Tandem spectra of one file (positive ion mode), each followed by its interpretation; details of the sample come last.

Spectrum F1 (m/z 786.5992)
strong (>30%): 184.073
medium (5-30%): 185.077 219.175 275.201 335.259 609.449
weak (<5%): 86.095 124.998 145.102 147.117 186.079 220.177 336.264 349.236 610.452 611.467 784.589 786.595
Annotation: PC 36:2, C44H84NO8P, [M+H]+; phosphatidylcholine by its class-specific fragments. Sum composition; the individual chains are not resolved. tR 9.2 min.
Annotated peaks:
- 609.449 C32H66O8P+ (C12H19N lost)
- 349.236 C21H33O4+
- 275.201 C18H27O2+
- 219.175 C15H23O+
- 184.073 C5H15NO4P+

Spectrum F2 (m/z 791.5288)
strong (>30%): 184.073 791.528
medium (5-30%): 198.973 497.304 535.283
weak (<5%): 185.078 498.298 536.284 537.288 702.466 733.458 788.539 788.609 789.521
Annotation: Unassigned. tR 9.7 min.

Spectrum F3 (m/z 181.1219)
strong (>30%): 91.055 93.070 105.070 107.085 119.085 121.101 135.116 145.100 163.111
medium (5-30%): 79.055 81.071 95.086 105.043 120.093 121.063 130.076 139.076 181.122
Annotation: C11H17O2+; most likely C11H16O2 as [M+H]+. No structure assigned. (p = 0.99). tR 5.1 min.
Annotated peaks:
- 181.122 C11H17O2+ precursor
- 163.111 C11H15O+ (H2O lost)
- 145.100 C11H13+ (2 H2O lost)
- 139.076 C8H11O2+ (C3H6 lost)
- 135.116 C10H15+ (CH2O2 lost)
- 121.101 C9H13+ (C2H4O2 lost)
- 121.063 C8H9O+ (C3H8O lost)
- 120.093 C9H12+•
- 119.085 C9H11+ (C2H6O2 lost)
- 107.085 C8H11+ (C3H6O2 lost)
- 105.070 C8H9+ (C3H8O2 lost)
- 95.086 C7H11+ (C4H6O2 lost)
- 93.070 C7H9+ (C4H8O2 lost)
- 91.055 C7H7+ (C4H10O2 lost)
Chance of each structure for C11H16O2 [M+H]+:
- Dihydroactinidiolide, CC1(C)CCCC2(C)OC(=O)C=C12 (14%)
- none of these (86%)

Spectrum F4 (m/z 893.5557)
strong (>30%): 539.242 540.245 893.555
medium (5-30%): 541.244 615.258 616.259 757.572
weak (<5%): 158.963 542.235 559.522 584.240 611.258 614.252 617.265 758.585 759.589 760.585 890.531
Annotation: Not annotated. tR 12.0 min.

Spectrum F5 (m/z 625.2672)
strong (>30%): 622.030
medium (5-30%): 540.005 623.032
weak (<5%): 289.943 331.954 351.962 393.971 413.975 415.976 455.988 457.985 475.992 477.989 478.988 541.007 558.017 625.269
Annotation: Unassigned. tR 8.5 min.

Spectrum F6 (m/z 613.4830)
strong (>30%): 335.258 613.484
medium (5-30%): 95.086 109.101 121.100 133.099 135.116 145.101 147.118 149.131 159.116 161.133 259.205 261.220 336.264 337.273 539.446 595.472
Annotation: C39H65O5+; most likely C39H64O5 as [M+H]+. No structure assigned. Class: Glycerolipids. (p = 0.95). tR 9.6 min.
Annotated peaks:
- 613.484 C39H65O5+ precursor
- 595.472 C39H63O4+ (H2O lost)
- 539.446 C36H59O3+ (C3H6O2 lost)
- 337.273 C21H37O3+
- 335.258 C21H35O3+
- 261.220 C18H29O+
- 259.205 C18H27O+
- 161.133 C12H17+
- 159.116 C12H15+
- 149.131 C11H17+
- 145.101 C11H13+
- 135.116 C10H15+
- 121.100 C9H13+
- 109.101 C8H13+
- 95.086 C7H11+

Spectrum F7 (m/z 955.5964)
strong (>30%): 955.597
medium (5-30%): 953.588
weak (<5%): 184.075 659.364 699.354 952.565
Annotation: No confident match or formula. tR 9.4 min.

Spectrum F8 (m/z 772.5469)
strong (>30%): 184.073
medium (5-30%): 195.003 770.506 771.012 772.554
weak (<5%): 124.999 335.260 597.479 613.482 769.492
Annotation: Lipid PC 34:3;O (C42H78NO9P, [M+H]+); chains and positions are not fixed. (p = 0.95). tR 10.2 min.
Annotated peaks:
- 772.554 C42H79NO9P+ precursor
- 184.073 C5H15NO4P+

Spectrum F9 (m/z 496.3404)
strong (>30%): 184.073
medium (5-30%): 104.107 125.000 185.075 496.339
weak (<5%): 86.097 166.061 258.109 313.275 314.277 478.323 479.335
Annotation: Fragments are those of a lysophosphatidylcholine. Mass fits LPC 16:0, C24H50NO7P, as [M+H]+. The spectrum gives chain length, not branching or attachment site. tR 7.0 min.
Annotated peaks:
- 496.339 C24H51NO7P+ precursor
- 313.275 C19H37O3+ (C5H14NO4P lost)
- 184.073 C5H15NO4P+
- 125.000 C2H6O4P+
- 104.107 C5H14NO+

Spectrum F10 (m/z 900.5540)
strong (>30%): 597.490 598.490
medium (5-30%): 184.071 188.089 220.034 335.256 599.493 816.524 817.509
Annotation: C47H83NO13P+; most likely C47H82NO13P as [M+H]+. No structure assigned. Class: Glycerophospholipids. (p = 0.98). tR 9.9 min.
Annotated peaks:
- 598.490 C35H69NO4P+
- 335.256 C21H35O3+

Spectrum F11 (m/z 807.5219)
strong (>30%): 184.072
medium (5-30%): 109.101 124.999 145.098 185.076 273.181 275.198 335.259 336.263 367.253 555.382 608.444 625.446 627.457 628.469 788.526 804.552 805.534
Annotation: Not annotated. tR 7.8 min.

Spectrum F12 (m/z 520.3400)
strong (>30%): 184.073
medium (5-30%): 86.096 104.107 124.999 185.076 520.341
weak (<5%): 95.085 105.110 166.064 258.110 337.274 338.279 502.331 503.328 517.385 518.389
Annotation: LPC 18:2, C26H50NO7P, [M+H]+; lysophosphatidylcholine by its class-specific fragments. tR 6.8 min.
Annotated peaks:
- 520.341 C26H51NO7P+ precursor
- 502.331 C26H49NO6P+ (H2O lost)
- 184.073 C5H15NO4P+
- 124.999 C2H6O4P+
- 104.107 C5H14NO+
- 86.096 C5H12N+

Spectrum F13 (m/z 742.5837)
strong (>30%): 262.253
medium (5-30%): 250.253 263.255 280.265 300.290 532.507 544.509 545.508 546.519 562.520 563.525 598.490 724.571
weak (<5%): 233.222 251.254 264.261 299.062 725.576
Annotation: C42H80NO9+; most likely C42H79NO9 as [M+H]+. No structure assigned. Class: Sphingolipids. (p = 0.99). tR 10.5 min.
Annotated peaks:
- 724.571 C42H78NO8+ (H2O lost)
- 598.490 C39H66O4+•
- 562.520 C36H68NO3+ (C6H12O6 lost)
- 546.519 C36H68NO2+ (C6H12O7 lost)
- 544.509 C36H66NO2+ (C6H14O7 lost)
- 532.507 C35H66NO2+
- 300.290 C18H38NO2+
- 262.253 C18H32N+
- 250.253 C17H32N+

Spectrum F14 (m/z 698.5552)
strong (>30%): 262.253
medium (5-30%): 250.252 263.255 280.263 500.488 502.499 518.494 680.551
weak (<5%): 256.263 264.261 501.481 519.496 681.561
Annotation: C40H76NO8+; most likely C40H75NO8 as [M+H]+. No structure assigned. Class: Sphingolipids. (p = 0.99). tR 10.2 min.
Annotated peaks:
- 518.494 C34H64NO2+ (C6H12O6 lost)
- 502.499 C34H64NO+ (C6H12O7 lost)
- 280.263 C18H34NO+
- 262.253 C18H32N+
- 250.252 C17H32N+

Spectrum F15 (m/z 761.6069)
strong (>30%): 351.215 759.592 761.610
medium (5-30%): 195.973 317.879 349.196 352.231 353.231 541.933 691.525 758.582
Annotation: Unknown. tR 12.3 min.

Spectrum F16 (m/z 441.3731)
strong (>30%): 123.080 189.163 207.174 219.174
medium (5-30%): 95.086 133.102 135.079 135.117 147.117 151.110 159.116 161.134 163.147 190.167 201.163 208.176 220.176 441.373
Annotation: Composition C30H49O2+; not identified further. (p = 1.00). tR 8.9 min.
Annotated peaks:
- 441.373 C30H49O2+ precursor
- 219.174 C15H23O+
- 207.174 C14H23O+
- 201.163 C15H21+
- 189.163 C14H21+
- 163.147 C12H19+
- 159.116 C12H15+
- 147.117 C11H15+
- 135.117 C10H15+
- 135.079 C9H11O+
- 123.080 C8H11O+
- 95.086 C7H11+

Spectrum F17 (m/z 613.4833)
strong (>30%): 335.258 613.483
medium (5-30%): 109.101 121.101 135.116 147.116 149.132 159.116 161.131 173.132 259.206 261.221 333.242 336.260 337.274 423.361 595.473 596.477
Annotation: Composition C39H65O5+; not identified further. Class: Glycerolipids. (p = 1.00). tR 10.1 min.
Annotated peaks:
- 613.483 C39H65O5+ precursor
- 596.477 C39H64O4+•
- 595.473 C39H63O4+ (H2O lost)
- 423.361 C30H47O+ (C9H18O4 lost)
- 337.274 C21H37O3+
- 335.258 C21H35O3+
- 333.242 C21H33O3+
- 261.221 C18H29O+
- 259.206 C18H27O+
- 173.132 C13H17+
- 161.131 C12H17+
- 159.116 C12H15+
- 149.132 C11H17+
- 147.116 C11H15+
- 135.116 C10H15+
- 121.101 C9H13+
- 109.101 C8H13+

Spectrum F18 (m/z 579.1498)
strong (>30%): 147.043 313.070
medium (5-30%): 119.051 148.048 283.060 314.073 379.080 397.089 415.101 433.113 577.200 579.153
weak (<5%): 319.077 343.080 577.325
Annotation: C30H27O12+; most likely C30H26O12 as [M+H]+. No structure assigned. Class: Flavonoids. (p = 0.99). tR 4.7 min.
Annotated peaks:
- 579.153 C30H27O12+ precursor
- 433.113 C21H21O10+ (C9H6O2 lost)
- 415.101 C21H19O9+ (C9H8O3 lost)
- 397.089 C21H17O8+ (C9H10O4 lost)
- 379.080 C21H15O7+
- 343.080 C18H15O7+
- 313.070 C17H13O6+
- 283.060 C16H11O5+
- 147.043 C9H7O2+
Chance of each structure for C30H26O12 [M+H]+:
- Vitexin 2''-O-p-coumarate, O=C(C=Cc1ccc(O)cc1)OC1C(c2c(O)cc(O)c3c(=O)cc(-c4ccc(O)cc4)oc23)OC(CO)C(O)C1O (32%)
- O=C(C=Cc1ccc(O)cc1)OCC1OC(c2c(O)cc(O)c3c(=O)cc(-c4ccc(O)cc4)oc23)C(O)C(O)C1O (in silico) (14%)
- none of these (54%)

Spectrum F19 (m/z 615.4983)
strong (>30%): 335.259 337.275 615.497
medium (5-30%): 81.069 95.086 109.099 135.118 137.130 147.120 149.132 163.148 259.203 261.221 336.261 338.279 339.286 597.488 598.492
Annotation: C39H67O5+; most likely C39H66O5 as [M+H]+. No structure assigned. Class: Glycerolipids. (p = 0.94). tR 10.4 min.
Annotated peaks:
- 615.497 C39H67O5+ precursor
- 597.488 C39H65O4+ (H2O lost)
- 339.286 C21H39O3+
- 337.275 C21H37O3+
- 335.259 C21H35O3+
- 261.221 C18H29O+
- 163.148 C12H19+
- 149.132 C11H17+
- 95.086 C7H11+
- 81.069 C6H9+

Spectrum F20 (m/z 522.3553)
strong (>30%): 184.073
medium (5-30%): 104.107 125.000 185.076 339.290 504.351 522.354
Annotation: [M+H]+ of LPC 18:1, C26H52NO7P (rule-based lipid annotation). tR 7.2 min.
Annotated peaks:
- 522.354 C26H53NO7P+ precursor
- 184.073 C5H15NO4P+
- 125.000 C2H6O4P+
- 104.107 C5H14NO+

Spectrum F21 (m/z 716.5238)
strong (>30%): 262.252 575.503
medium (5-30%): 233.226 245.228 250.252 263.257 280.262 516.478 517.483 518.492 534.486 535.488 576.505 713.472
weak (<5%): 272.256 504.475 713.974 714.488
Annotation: phosphatidylethanolamine; PE 34:2; C39H74NO8P; [M+H]+. tR 9.9 min.
Annotated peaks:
- 575.503 C37H67O4+ (C2H8NO4P lost)
- 534.486 C34H64NO3+ (C5H11O5P lost)
- 518.492 C34H64NO2+ (C5H11O6P lost)
- 516.478 C34H62NO2+
- 280.262 C18H34NO+
- 272.256 C16H34NO2+
- 262.252 C18H32N+
- 250.252 C17H32N+
- 233.226 C17H29+

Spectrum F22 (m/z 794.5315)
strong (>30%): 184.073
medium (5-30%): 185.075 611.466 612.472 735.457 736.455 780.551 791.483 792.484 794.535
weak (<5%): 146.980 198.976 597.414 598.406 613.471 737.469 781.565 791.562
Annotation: Composition C42H78NNaO9P+; not identified further. Class: Glycerophospholipids. Another ion of the same compound would help confirm this. (p = 0.91). tR 9.4 min.
Annotated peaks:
- 794.535 C42H78NNaO9P+ precursor
- 736.455 C38H68NNaO9P+ (C4H10 lost)
- 735.457 C39H69NaO9P+ (C3H9N lost)

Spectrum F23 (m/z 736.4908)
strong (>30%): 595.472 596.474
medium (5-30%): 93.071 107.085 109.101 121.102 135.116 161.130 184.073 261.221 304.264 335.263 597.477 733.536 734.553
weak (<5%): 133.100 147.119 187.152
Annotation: Composition C41H71NO8P+; not identified further. Class: Glycerophospholipids. (p = 1.00). tR 9.7 min.
Annotated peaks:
- 595.472 C39H63O4+ (C2H8NO4P lost)
- 304.264 C20H34NO+
- 261.221 C18H29O+
- 184.073 C5H15NO4P+
- 135.116 C10H15+
- 133.100 C10H13+
- 109.101 C8H13+
- 107.085 C8H11+

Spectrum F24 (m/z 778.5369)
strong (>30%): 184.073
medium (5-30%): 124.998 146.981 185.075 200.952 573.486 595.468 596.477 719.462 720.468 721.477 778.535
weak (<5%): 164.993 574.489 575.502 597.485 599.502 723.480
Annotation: Lipid PC 36:6 (C44H76NO8P, [M+H]+); chains and positions are not fixed. (p = 0.99). tR 13.1 min.
Annotated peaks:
- 778.535 C44H77NO8P+ precursor
- 721.477 C41H70O8P+ (C3H7N lost)
- 719.462 C41H68O8P+ (C3H9N lost)
- 573.486 C37H65O4+
- 184.073 C5H15NO4P+
- 124.998 C2H6O4P+

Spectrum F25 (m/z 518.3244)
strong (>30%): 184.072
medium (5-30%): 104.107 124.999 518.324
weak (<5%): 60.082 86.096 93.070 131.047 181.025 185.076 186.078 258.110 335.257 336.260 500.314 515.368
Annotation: Level 3: LPC 18:3 | C26H48NO7P | [M+H]+. tR 6.5 min.
Annotated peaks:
- 518.324 C26H49NO7P+ precursor
- 184.072 C5H15NO4P+
- 124.999 C2H6O4P+
- 104.107 C5H14NO+
- 86.096 C5H12N+

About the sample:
Sample origin: Camellia sinensis
Mass spectrometer: maXis
Treatment: no brewing (dry leaves)
Brand: Salada
Extract: ethanol-water (19:1)
Material: dry tea leaves
Method: C18 RP-UHPLC, maXis Impact HD, ESI positive
Strain: Green tea
Title: Sytem wide MS class 2018 Food group 5 tea
